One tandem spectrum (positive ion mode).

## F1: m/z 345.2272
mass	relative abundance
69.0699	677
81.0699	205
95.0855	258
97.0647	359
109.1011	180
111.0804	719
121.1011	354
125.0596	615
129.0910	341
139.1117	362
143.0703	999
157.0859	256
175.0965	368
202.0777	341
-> The ion is C18H33O6+. (p = 0.95). Retention time: 9.9 min.
Annotated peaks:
m/z 69.0699 C5H9+
m/z 81.0699 C6H9+
m/z 95.0855 C7H11+
m/z 97.0647 C6H9O+
m/z 109.1011 C8H13+
m/z 111.0804 C7H11O+
m/z 125.0596 C7H9O2+
m/z 129.0910 C7H13O2+
m/z 139.1117 C9H15O+
m/z 143.0703 C7H11O3+
m/z 157.0859 C8H13O3+
m/z 175.0965 C8H15O4+

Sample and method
MS platform: Orbitrap Exploris 120
Preparation in this study: Positive mode LC-MS/MS on an Orbitrap Exploris 120, data-dependent MS2 acquisition.
Material: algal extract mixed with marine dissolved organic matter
Method: positive mode, MS2, Orbitrap Exploris 120
Dataset: DOM Interlab LCMS Study - Lab 19
